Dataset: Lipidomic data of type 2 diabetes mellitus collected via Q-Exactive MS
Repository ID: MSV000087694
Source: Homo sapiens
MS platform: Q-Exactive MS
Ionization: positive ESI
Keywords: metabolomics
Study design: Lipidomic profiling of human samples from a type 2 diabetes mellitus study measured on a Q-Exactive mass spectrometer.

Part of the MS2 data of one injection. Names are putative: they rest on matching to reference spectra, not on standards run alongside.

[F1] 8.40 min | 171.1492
55.0551|327 <C4H7+ loss of C5H12N2O>
70.0660|522 <C4H8N+ loss of C5H11NO>
72.0451|4780 <C3H6NO+ loss of C6H13N>
83.0862|1218 <C6H11+ loss of C3H8N2O>
89.0715|6928 <C3H9N2O+ loss of C6H10>
110.0967|208
111.0921|959 <C6H11N2+ loss of C3H8O>
112.1120|234
148.9770|212
171.1491|9999 <C9H19N2O+ (precursor)>
Interpretation: Ion C9H19N2O+, likely [M+H]+ of C9H18N2O; structure open. (p = 0.92).
Ranked candidates for C9H18N2O [M+H]+: 3-Cyclohexyl-1,1-dimethylurea, CN(C)C(=O)NC1CCCCC1: 28%; other: 72%

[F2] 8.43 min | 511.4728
55.0552|590 <C4H7+>
57.0708|8456 <C4H9+>
71.0863|9999 <C5H11+>
85.1018|7074 <C6H13+>
92.0181|713
92.0240|1241
101.0602|4052 <C5H9O2+>
111.0443|4936 <C6H7O2+>
129.0547|5805 <C6H9O3+>
147.0656|2282 <C6H11O4+>
311.2571|3064
469.3294|8847
470.3330|9032
471.3371|658
Interpretation: Ion formula C32H63O4+; adduct and structure open. Likely class: Fatty Acyls. (p = 0.99)

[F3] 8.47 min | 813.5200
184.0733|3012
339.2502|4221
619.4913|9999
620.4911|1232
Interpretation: No confident match or formula.

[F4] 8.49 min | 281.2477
57.0708|3625 <C4H9+>
67.0550|4350 <C5H7+>
69.0706|9999 <C5H9+>
71.0863|3850 <C5H11+>
81.0705|8315 <C6H9+>
83.0862|8227 <C6H11+ loss of C12H22O2>
95.0861|7602 <C7H11+ loss of C11H22O2>
97.1017|7094 <C7H13+ loss of C11H20O2>
109.1015|4443 <C8H13+ loss of C10H20O2>
111.1173|2192 <C8H15+ loss of C10H18O2>
123.1172|2359 <C9H15+ loss of C9H18O2>
133.1013|3066 <C10H13+ loss of C8H20O2>
161.1325|2163
245.2260|3029
Interpretation: Ion formula C18H33O2+; adduct and structure open. (p = 1.00)

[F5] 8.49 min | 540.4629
57.0707|2170 <C4H9+>
59.0611|1830
69.0706|2673 <C5H9+>
71.0861|2395 <C5H11+>
81.0706|2749 <C6H9+>
83.0861|3076 <C6H11+>
87.0446|4228 <C4H7O2+>
95.0859|2135 <C7H11+>
97.1017|2002 <C7H13+>
115.0390|2267 <C5H7O3+>
469.4034|2452
487.4152|4104 <C32H55O3+ loss of 2 H2O + NH3>
505.4258|9999 <C32H57O4+ loss of H2O + NH3>
523.4363|3791 <C32H59O5+ loss of NH3>
Interpretation: Tentative composition C32H62NO5+. (p = 0.50)

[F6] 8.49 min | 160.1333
58.0660|542 <C3H8N+ loss of C5H10O2>
72.0451|2350 <C3H6NO+ loss of C5H12O>
84.0814|9999 <C5H10N+ loss of C3H8O2>
92.0229|378
98.9848|637
133.0762|440
142.0978|579
142.1227|9560 <C8H16NO+ loss of H2O>
143.0818|443
143.1263|627
160.1337|406 <C8H18NO2+ (precursor)>
Interpretation: Ion formula C8H18NO2+; adduct and structure open. (p = 1.00)

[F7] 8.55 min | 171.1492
55.0551|359 <C4H7+ loss of C5H12N2O>
70.0659|476 <C4H8N+ loss of C5H11NO>
72.0451|5258 <C3H6NO+ loss of C6H13N>
83.0862|1210 <C6H11+ loss of C3H8N2O>
89.0715|7192 <C3H9N2O+ loss of C6H10>
110.0964|269
111.0921|929 <C6H11N2+ loss of C3H8O>
112.1123|331 <C7H14N+ loss of C2H5NO>
148.9769|254
171.1490|9999 <C9H19N2O+ (precursor)>
Interpretation: Ion C9H19N2O+, likely [M+H]+ of C9H18N2O; structure open. (p = 0.92).
Ranked candidates for C9H18N2O [M+H]+: 3-Cyclohexyl-1,1-dimethylurea, CN(C)C(=O)NC1CCCCC1: 28%; other: 72%

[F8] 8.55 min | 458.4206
57.0707|1049 <C4H9+>
59.0499|411 <C3H7O+>
71.0861|1150 <C5H11+>
81.0705|828 <C6H9+>
85.1018|910 <C6H13+>
92.0212|824
98.0969|3222 <C6H12N+>
116.1072|663 <C6H14NO+>
156.1382|2812 <C9H18NO+>
174.1488|8910 <C9H20NO2+>
175.1516|604
325.3101|2861
326.3131|384
458.4207|9999 <C27H56NO4+ (precursor)>
Interpretation: Ion formula C27H56NO4+; adduct and structure open. Likely class: Fatty Acyls. (p = 0.98)

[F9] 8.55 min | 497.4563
57.0707|9047 <C4H9+>
71.0863|9999 <C5H11+>
83.0496|733 <C5H7O+>
85.1018|6899 <C6H13+>
92.0247|730
99.1173|911 <C7H15+>
101.0602|3906 <C5H9O2+>
111.0446|5244 <C6H7O2+>
129.0550|5429 <C6H9O3+>
147.0649|3149 <C6H11O4+>
184.0733|1506
297.2421|2846
311.2570|2658
456.3159|1324
Interpretation: Ion formula C31H61O4+; adduct and structure open. Likely class: Fatty Acyls. (p = 0.99)

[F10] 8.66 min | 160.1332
58.0660|457 <C3H8N+ loss of C5H10O2>
72.0452|1832 <C3H6NO+ loss of C5H12O>
84.0814|9164 <C5H10N+ loss of C3H8O2>
98.9848|688
142.1227|9999 <C8H16NO+ loss of H2O>
143.1259|534
Interpretation: Ion formula C8H18NO2+; adduct and structure open. (p = 1.00)

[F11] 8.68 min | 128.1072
70.0659|9999 <C4H8N+ loss of C3H6O>
83.0861|568 <C6H11+ loss of CH3NO>
84.0814|450 <C5H10N+ loss of C2H4O>
88.0764|408 <C4H10NO+ loss of C3H4>
110.0967|383
128.1072|5786 <C7H14NO+ (precursor)>
Interpretation: Ion formula C7H14NO+; adduct and structure open. (p = 0.99)

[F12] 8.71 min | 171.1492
55.0550|303 <C4H7+ loss of C5H12N2O>
70.0658|502 <C4H8N+ loss of C5H11NO>
72.0451|4951 <C3H6NO+ loss of C6H13N>
83.0862|1523 <C6H11+ loss of C3H8N2O>
89.0715|6630 <C3H9N2O+ loss of C6H10>
110.0967|305 <C7H12N+ loss of C2H7NO>
111.0920|862 <C6H11N2+ loss of C3H8O>
112.1122|389 <C7H14N+ loss of C2H5NO>
148.9770|220
171.1490|9999 <C9H19N2O+ (precursor)>
Interpretation: Ion C9H19N2O+, likely [M+H]+ of C9H18N2O; structure open. (p = 0.92).
Ranked candidates for C9H18N2O [M+H]+: 3-Cyclohexyl-1,1-dimethylurea, CN(C)C(=O)NC1CCCCC1: 28%; other: 72%

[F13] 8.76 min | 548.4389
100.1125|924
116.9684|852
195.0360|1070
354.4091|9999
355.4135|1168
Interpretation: No annotation.

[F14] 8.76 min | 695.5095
59.0612|737 <C2H7N2+>
71.0736|389
86.0970|5043 <C5H12N+>
92.0201|890
146.9817|5034 <C2H5NaO4P+>
252.2325|352
472.4530|679 <C32H58NO+>
512.4443|9779 <C32H59NNaO2+ loss of C5H14NO4P>
513.4473|1423
636.4376|4157 <C34H64NNaO6P+ loss of C3H9N>
637.4380|831
695.5089|9999 <C37H73N2NaO6P+ (precursor)>
Interpretation: Ion C37H73N2NaO6P+, likely [M+Na]+ of C37H73N2O6P; structure open. Likely class: Sphingolipids. (p = 1.00)

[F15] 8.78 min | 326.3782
57.0707|1870 <C4H9+>
71.0863|2093 <C5H11+>
85.1018|1221 <C6H13+>
98.9847|464
174.9919|108
326.3780|9999 <C22H48N+ (precursor)>
Interpretation: Ion formula C22H48N+; adduct and structure open. Likely class: Organonitrogen compounds. (p = 0.99)

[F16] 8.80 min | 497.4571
57.0707|9999 <C4H9+>
71.0863|9970 <C5H11+>
83.0860|1164 <C6H11+>
85.1017|7284 <C6H13+>
97.1019|720 <C7H13+>
101.0602|3940 <C5H9O2+>
104.1073|683
111.0445|3703 <C6H7O2+>
113.1330|1087 <C8H17+>
129.0550|4443 <C6H9O3+>
147.0649|2590 <C6H11O4+>
184.0742|2156
297.2410|1505
311.2568|1755
Interpretation: Ion formula C31H61O4+; adduct and structure open. Likely class: Fatty Acyls. (p = 0.99)

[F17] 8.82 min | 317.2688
57.0707|4284 <C4H9+>
67.0551|4760 <C5H7+>
69.0706|9999 <C5H9+>
71.0862|9374 <C5H11+>
81.0705|9501 <C6H9+>
83.0862|6611 <C6H11+>
95.0859|7773 <C7H11+>
97.1016|7900 <C7H13+>
109.1015|5043 <C8H13+>
111.1171|3896
245.2262|4448
263.2367|5141
281.2472|4104
299.2577|5693
Interpretation: Tentative: 9,10-Dihydroxystearic acid (C18H36O4, [M+H]+), CCCCCCCCC(O)C(O)CCCCCCCC(=O)O, or a close isomer. Chain, branch and double-bond positions are not determined.

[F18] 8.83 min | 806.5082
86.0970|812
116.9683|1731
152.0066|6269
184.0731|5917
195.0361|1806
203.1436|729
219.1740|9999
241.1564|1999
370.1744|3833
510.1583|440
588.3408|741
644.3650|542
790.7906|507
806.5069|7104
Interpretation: Not annotated.

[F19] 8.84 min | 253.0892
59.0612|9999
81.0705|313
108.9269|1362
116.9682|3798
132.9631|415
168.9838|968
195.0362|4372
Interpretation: Not annotated.

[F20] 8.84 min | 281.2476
55.0551|3034 <C4H7+>
57.0707|3911 <C4H9+>
67.0550|5131 <C5H7+>
69.0706|9237 <C5H9+>
71.0863|4963 <C5H11+>
81.0705|9999 <C6H9+>
83.0861|8529 <C6H11+ loss of C12H22O2>
95.0860|8817 <C7H11+ loss of C11H22O2>
97.1017|5898 <C7H13+ loss of C11H20O2>
107.0858|2929 <C8H11+ loss of C10H22O2>
109.1017|4943 <C8H13+ loss of C10H20O2>
111.1172|2842 <C8H15+ loss of C10H18O2>
123.1170|2903 <C9H15+ loss of C9H18O2>
245.2264|3232 <C18H29+ loss of 2 H2O>
Interpretation: Ion formula C18H33O2+; adduct and structure open. Likely class: Fatty Acyls. (p = 1.00)

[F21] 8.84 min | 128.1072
70.0659|9999 <C4H8N+ loss of C3H6O>
84.0813|560 <C5H10N+ loss of C2H4O>
88.0763|359
110.0966|319
111.0919|467
128.1072|5180 <C7H14NO+ (precursor)>
Interpretation: Ion formula C7H14NO+; adduct and structure open. (p = 0.99)

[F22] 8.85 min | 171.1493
55.0550|352 <C4H7+ loss of C5H12N2O>
70.0658|436 <C4H8N+ loss of C5H11NO>
72.0451|4487 <C3H6NO+ loss of C6H13N>
83.0862|1094 <C6H11+ loss of C3H8N2O>
84.0814|209
89.0715|6762 <C3H9N2O+ loss of C6H10>
110.0967|243
111.0921|1218 <C6H11N2+ loss of C3H8O>
112.1124|256
171.1491|9999 <C9H19N2O+ (precursor)>
Interpretation: Ion C9H19N2O+, likely [M+H]+ of C9H18N2O; structure open. (p = 0.92).
Ranked candidates for C9H18N2O [M+H]+: 3-Cyclohexyl-1,1-dimethylurea, CN(C)C(=O)NC1CCCCC1: 28%; other: 72%

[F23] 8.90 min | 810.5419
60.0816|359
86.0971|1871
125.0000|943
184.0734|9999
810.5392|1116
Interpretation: Unknown.

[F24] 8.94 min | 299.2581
57.0708|7177 <C4H9+>
67.0550|4533 <C5H7+>
69.0707|7480 <C5H9+>
71.0863|8915 <C5H11+>
81.0705|9452 <C6H9+>
83.0862|6796 <C6H11+>
95.0861|9999 <C7H11+>
97.1018|7582 <C7H13+>
106.0655|6274
109.1014|4506 <C8H13+ loss of C10H22O3>
123.1173|4052 <C9H15+ loss of C9H20O3>
245.2257|3894
263.2369|5024
299.2589|5209 <C18H35O3+ (precursor)>
Interpretation: Ion formula C18H35O3+; adduct and structure open. Likely class: Fatty Acyls. (p = 1.00)

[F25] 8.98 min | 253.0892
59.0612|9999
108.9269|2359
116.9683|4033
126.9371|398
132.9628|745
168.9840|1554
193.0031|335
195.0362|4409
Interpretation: Not annotated.

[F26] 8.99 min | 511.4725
57.0707|7280 <C4H9+>
71.0862|9999 <C5H11+>
81.0705|559 <C6H9+>
83.0498|616 <C5H7O+>
85.1019|6288 <C6H13+>
101.0603|3352 <C5H9O2+>
111.0444|3005 <C6H7O2+>
113.1325|567 <C8H17+>
129.0547|4047 <C6H9O3+>
147.0653|2717 <C6H11O4+>
311.2578|3366
469.3286|8212
470.3335|8276
471.3349|1083
Interpretation: Ion formula C32H63O4+; adduct and structure open. Likely class: Fatty Acyls. (p = 0.99)

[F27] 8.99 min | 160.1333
58.0659|383
72.0451|2300 <C3H6NO+ loss of C5H12O>
72.0815|457 <C4H10N+ loss of C4H8O2>
84.0814|8974 <C5H10N+ loss of C3H8O2>
98.9847|829
114.1030|372
142.1227|9999 <C8H16NO+ loss of H2O>
143.0817|486
143.1261|462
Interpretation: Ion formula C8H18NO2+; adduct and structure open. (p = 1.00)

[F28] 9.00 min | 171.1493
55.0550|336 <C4H7+ loss of C5H12N2O>
70.0659|494 <C4H8N+ loss of C5H11NO>
72.0451|4909 <C3H6NO+ loss of C6H13N>
83.0861|1276 <C6H11+ loss of C3H8N2O>
89.0715|6952 <C3H9N2O+ loss of C6H10>
110.0965|272
111.0921|815 <C6H11N2+ loss of C3H8O>
112.1124|389 <C7H14N+ loss of C2H5NO>
171.1491|9999 <C9H19N2O+ (precursor)>
Interpretation: Ion C9H19N2O+, likely [M+H]+ of C9H18N2O; structure open. (p = 0.92).
Ranked candidates for C9H18N2O [M+H]+: 3-Cyclohexyl-1,1-dimethylurea, CN(C)C(=O)NC1CCCCC1: 28%; other: 72%

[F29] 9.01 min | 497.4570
57.0708|8871 <C4H9+>
71.0863|9999 <C5H11+>
73.0292|1505 <C3H5O2+>
83.0497|921 <C5H7O+>
85.0290|2539 <C4H5O2+>
85.1018|8256 <C6H13+>
89.0604|1554
101.0603|5532 <C5H9O2+>
111.0446|4621 <C6H7O2+>
129.0549|5302 <C6H9O3+>
147.0653|2893 <C6H11O4+>
184.0737|2086
297.2415|1794
311.2577|1577
Interpretation: Ion formula C31H61O4+; adduct and structure open. (p = 0.99)

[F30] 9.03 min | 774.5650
86.0970|1709 <C5H12N+>
125.0000|838 <C2H6O4P+>
184.0733|9999 <C5H15NO4P+>
774.5649|1473 <C42H81NO9P+ (precursor)>
Interpretation: Ion formula C42H81NO9P+; adduct and structure open. Likely class: Glycerophospholipids. (p = 0.95)

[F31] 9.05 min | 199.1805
72.0451|732 <C3H6NO+ loss of C8H17N>
74.0971|9999 <C4H12N+ loss of C7H11NO>
83.0862|638 <C6H11+ loss of C5H12N2O>
98.0969|2636 <C6H12N+ loss of C5H11NO>
98.9759|1699
100.0762|2944 <C5H10NO+ loss of C6H13N>
116.9863|1291
175.9853|325
199.1807|3618 <C11H23N2O+ (precursor)>
Interpretation: Ion C11H23N2O+, likely [M+H]+ of C11H22N2O; structure open. (p = 0.97).
Ranked candidates for C11H22N2O [M+H]+: 3-cyclohexyl-1,1-diethylurea, CCN(CC)C(=O)NC1CCCCC1: 14%; other: 86%

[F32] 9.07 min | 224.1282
58.0660|1014 <C3H8N+ loss of C9H10O3>
60.0815|319 <C3H10N+ loss of C9H8O3>
79.0550|1393 <C6H7+ loss of C6H11NO3>
91.0540|443 <C7H7+ loss of C5H11NO3>
93.0704|4231 <C7H9+ loss of C5H9NO3>
95.0858|186 <C7H11+ loss of C5H7NO3>
98.9846|801
109.1018|153
121.0652|1960 <C8H9O+ loss of C4H9NO2>
149.0234|180
163.0937|138
163.1474|147
165.0547|3884 <C9H9O3+ loss of C3H9N>
224.1278|9999 <C12H18NO3+ (precursor)>
Interpretation: Ion formula C12H18NO3+; adduct and structure open. (p = 1.00).
Ranked candidates for C12H18NO3 [M]+: tyrosine betaine, C[N+](C)(C)C(Cc1ccc(O)cc1)C(=O)O: 10%; C[N+](C)(C)CC(OC(=O)O)c1ccccc1 (in silico): 5%; other: 85%

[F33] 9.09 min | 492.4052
57.0707|3691 <C4H9+>
60.0816|9999
71.0862|8661 <C5H11+>
81.0703|3549 <C6H9+>
85.1017|9120 <C6H13+>
93.0704|4345 <C7H9+>
100.1125|4067
107.0860|4174 <C8H11+>
149.0234|9223 <C8H5O3+>
163.1482|5537 <C12H19+>
187.1484|3115 <C14H19+>
205.1586|8700 <C14H21O+>
237.1850|8983 <C15H25O2+>
475.3807|5253 <C30H51O4+ loss of NH3>
Interpretation: Ion formula C30H54NO4+; adduct and structure open. (p = 0.91)
